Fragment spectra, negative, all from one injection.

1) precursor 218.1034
S, 25-100%: 88.040 [C3H6NO2-] 146.082 [C6H12NO3- (*NC(=O)C(O)C(C)(C)CO)]
M, 5-25%: 218.103 [C9H16NO5- precursor] 71.014 [C3H3O2-] 71.050 [C4H7O- (*C(C)(C)CO)]
W, 0-5%: 69.981
Call: Neutral formula C9H17NO5 ([M-H]-); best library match pantothenic acid, SMILES CC(C)(CO)C(O)C(=O)NCCC(=O)O.

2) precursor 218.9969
S, 25-100%: 139.040 [C7H7O3-] 124.016 [C6H4O3-•] 79.957 218.997 [C7H7O6S- precursor]
M, 5-25%: 59.013 [C2H3O2-]
W, 0-5%: 91.088 184.878 83.050 [C5H7O-] 117.042 217.028 151.882 189.944 72.895
Call: Ion C7H7O6S-, likely [M-H]- of C7H8O6S; structure open.
Ranked candidates for C7H8O6S [M-H]-: (4-hydroxy-2-methoxyphenyl) hydrogen sulfate, COc1cc(O)ccc1OS(=O)(=O)O, p=0.17 | COc1cc(OS(=O)(=O)O)ccc1O (in silico), p=0.07 | 2-methylpyrogallol sulfate, COc1c(O)cccc1OS(=O)(=O)O, p=0.06 | something else, p=0.70

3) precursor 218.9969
S, 25-100%: 139.040 [C7H7O3-] 124.016 [C6H4O3-•] 218.997 [C7H7O6S- precursor]
M, 5-25%: 79.957
Call: Ion C7H7O6S-, likely [M-H]- of C7H8O6S; structure open.
Ranked candidates for C7H8O6S [M-H]-: Methylpyrogallol sulfate 2, COc1cccc(OS(=O)(=O)O)c1O, p=0.08 | Methylpyrogallol sulfate 1, COc1cccc(O)c1OS(=O)(=O)O, p=0.08 | (4-hydroxy-2-methoxyphenyl) hydrogen sulfate, COc1cc(O)ccc1OS(=O)(=O)O, p=0.04 | 2-methylpyrogallol sulfate, COc1c(O)cccc1OS(=O)(=O)O, p=0.04 | something else, p=0.76

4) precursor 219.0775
S, 25-100%: 157.077 [C10H9N2-]
M, 5-25%: 219.077 [C11H11N2O3- precursor]
Call: Ion C11H11N2O3-, likely [M-H]- of C11H12N2O3; structure open.

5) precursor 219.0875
S, 25-100%: 159.066 [C7H11O4-] 59.013 [C2H3O2-] 219.088 [C9H15O6- precursor] 157.086 [C8H13O3-] 201.076 [C9H13O5-]
W, 0-5%: 139.013 164.796 166.793 166.945 178.072
Call: Composition C9H15O6-; not identified further.

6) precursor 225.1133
S, 25-100%: 181.123 [C11H17O2-] 96.960 225.113 [C12H17O4- precursor] 79.957
M, 5-25%: 61.988 163.113 [C11H15O-] 141.881 71.982 91.912
Call: Ion C12H17O4-, likely [M-H]- of C12H18O4; structure open.

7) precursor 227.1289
S, 25-100%: 227.129 [C12H19O4- precursor] 209.118 [C12H17O3-] 165.129 [C11H17O-]
M, 5-25%: 210.123 83.050 [C5H7O-] 166.132 97.065 [C6H9O-]
W, 0-5%: 183.139 69.975 111.081 [C7H11O-]
Call: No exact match. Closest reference: Sebacic acid, O=C(O)CCCCCCCCC(=O)O ([M-H]- 201.1132), shifted by +26.0157 (+C2H2). 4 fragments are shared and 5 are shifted. That gives C12H20O4 ([M-H]-). Likely change: C2H2 more (two carbons and a double bond). The formula is firmer than the structure.

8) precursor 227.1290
S, 25-100%: 227.129 [C12H19O4- precursor] 71.050 [C4H7O-] 183.139 [C11H19O2-] 57.034 [C3H5O-]
M, 5-25%: 209.118 [C12H17O3-]
W, 0-5%: 85.066 [C5H9O-] 113.097 112.115 149.025 132.848
Call: Ion C12H19O4-, likely [M-H]- of C12H20O4; structure open.
Ranked candidates for C12H20O4 [M-H]-: CCC(=O)CCCCCC(=O)CCC(=O)O (in silico), p=0.06 | CC(=O)CCCCCCC(=O)CCC(=O)O (in silico), p=0.05 | something else, p=0.89

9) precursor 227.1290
S, 25-100%: 115.040 [C5H7O3-] 71.050 [C4H7O-]
M, 5-25%: 211.134 59.013 [C2H3O2-] 165.128 [C11H17O-] 99.081 [C6H11O-] 69.936 167.144 83.050 [C5H7O-] 227.128 [C12H19O4- precursor]
W, 0-5%: 209.119 [C12H17O3-] 127.040
Call: Ion C12H19O4-, likely [M-H]- of C12H20O4; structure open. Likely class: Keto acids and derivatives.
Ranked candidates for C12H20O4 [M-H]-: CCCCC(=O)CCCC(=O)CCC(=O)O (in silico), p=0.12 | something else, p=0.88

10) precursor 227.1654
S, 25-100%: 227.166 [C13H23O3- precursor] 183.176 [C12H23O-] 71.050 [C4H7O-]
W, 0-5%: 209.155 [C13H21O2-] 75.072 210.237 129.978 211.128
Call: Ion C13H23O3-, likely [M-H]- of C13H24O3; structure open.
Ranked candidates for C13H24O3 [M-H]-: 11-oxotridecanoic acid, CCC(=O)CCCCCCCCCC(=O)O, p=0.23 | 4-oxotridecanoic acid, CCCCCCCCCC(=O)CCC(=O)O, p=0.11 | 10-keto tridecanoic acid, CCCC(=O)CCCCCCCCC(=O)O, p=0.04 | 12-keto tridecanoic acid, CC(=O)CCCCCCCCCCC(=O)O, p=0.03 | something else, p=0.59

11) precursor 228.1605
S, 25-100%: 228.160 [C12H22NO3- precursor] 211.134 [C12H19O3-] 167.144 [C11H19O-]
W, 0-5%: 210.151 [C12H20NO2-] 137.899 116.043 91.106 115.040 [C5H7O3-] 222.867 186.090 148.871
Call: Ion C12H22NO3-, likely [M-H]- of C12H23NO3; structure open.
Ranked candidates for C12H23NO3 [M-H]-: 12-amino-12-oxododecanoic acid, NC(=O)CCCCCCCCCCC(=O)O (in silico), p=0.12 | something else, p=0.88

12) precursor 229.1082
S, 25-100%: 211.098 [C11H15O4-] 99.009 [C4H3O3-] 229.108 [C11H17O5- precursor] 193.087 [C11H13O3-] 167.107 [C10H15O2-] 185.118 [C10H17O3-]
M, 5-25%: 149.097 [C10H13O-] 111.081 [C7H11O-] 183.138 57.034 [C3H5O-] 97.030 [C5H5O2-] 97.066 [C6H9O-] 71.050 [C4H7O-] 141.129 [C9H17O-] 211.132
W, 0-5%: 167.144 113.097 59.013 [C2H3O2-]
Call: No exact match. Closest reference: 4-Oxododecanedioic acid, O=C(O)CCCCCCCC(=O)CCC(=O)O ([M-H]- 243.1238), shifted by -14.0157 (-CH2). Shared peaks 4, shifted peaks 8. Formula C11H18O5, [M-H]-. Likely change: one CH2 fewer (demethylated form or lower homolog). The scaffold is a hypothesis.

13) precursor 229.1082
S, 25-100%: 157.087 [C8H13O3-] 59.013 [C2H3O2-] 211.097 [C11H15O4-] 167.107 [C10H15O2-] 169.086 [C9H13O3-] 69.034 [C4H5O-] 69.906 149.097 [C10H13O-] 113.024 [C5H5O3-] 185.118 [C10H17O3-] 97.066 [C6H9O-]
M, 5-25%: 229.108 [C11H17O5- precursor] 54.034 182.953 53.939
Call: Composition C11H17O5-; not identified further.

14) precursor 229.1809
S, 25-100%: 59.014 [C2H3O2-]
M, 5-25%: 68.975 181.897
W, 0-5%: 184.876
Call: Ion C13H25O3-, likely [M-H]- of C13H26O3; structure open.
Ranked candidates for C13H26O3 [M-H]-: 3-Hydroxytridecanoic acid, CCCCCCCCCCC(O)CC(=O)O, p=0.22 | something else, p=0.78

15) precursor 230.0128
S, 25-100%: 150.056 [C8H8NO2- (*Oc1ccc(NC(C)=O)cc1)] 230.013 [C8H8NO5S- precursor]
M, 5-25%: 107.038
W, 0-5%: 79.957
Call: C8H9NO5S, seen as [M-H]-; assigned to Paracetamol sulfate, CC(=O)Nc1ccc(OS(=O)(=O)O)cc1.
Ranked candidates for C8H9NO5S [M-H]-: Paracetamol sulfate, CC(=O)Nc1ccc(OS(=O)(=O)O)cc1, p=0.96 | something else, p=0.04

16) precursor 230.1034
S, 25-100%: 74.024 [C2H4NO2-] 150.056 230.103 [C10H16NO5- precursor] 111.081 [C7H11O-]
M, 5-25%: 212.092 [C10H14NO4-] 69.902 108.046
W, 0-5%: 59.013
Call: [M-H]- of C10H17NO5. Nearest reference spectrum Suberyl glycine, O=C(O)CCCCCCC(=O)NCC(=O)O; the fit is partial, so an isomer is as likely.

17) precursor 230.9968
S, 25-100%: 151.040 [C8H7O3-]
M, 5-25%: 230.997 [C8H7O6S- precursor] 136.016
W, 0-5%: 92.027
Call: Ion C8H7O6S-, likely [M-H]- of C8H8O6S; structure open.
Ranked candidates for C8H8O6S [M-H]-: methyl-4-hydroxybenzoate O-sulfate, COC(=O)c1ccc(OS(=O)(=O)O)cc1, p=0.49 | Vanillin-4-sulfate, COc1cc(C=O)ccc1OS(=O)(=O)O, p=0.04 | COC(=O)c1cccc(OS(=O)(=O)O)c1 (in silico), p=0.03 | something else, p=0.44

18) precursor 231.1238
S, 25-100%: 171.103 [C9H15O3-] 59.013 [C2H3O2-] 151.040 [C8H7O3-] 169.123 [C10H17O2-]
M, 5-25%: 231.123 [C11H19O5- precursor]
W, 0-5%: 213.113 [C11H17O4-]
Call: Composition C11H19O5-; not identified further.

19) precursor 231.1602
S, 25-100%: 59.013 [C2H3O2-]
M, 5-25%: 231.160 [C12H23O4- precursor] 171.139 [C10H19O2-]
W, 0-5%: 187.942
Call: Composition C12H23O4-; not identified further.

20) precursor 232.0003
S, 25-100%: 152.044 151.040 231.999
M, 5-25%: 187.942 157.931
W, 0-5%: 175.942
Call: Not annotated.
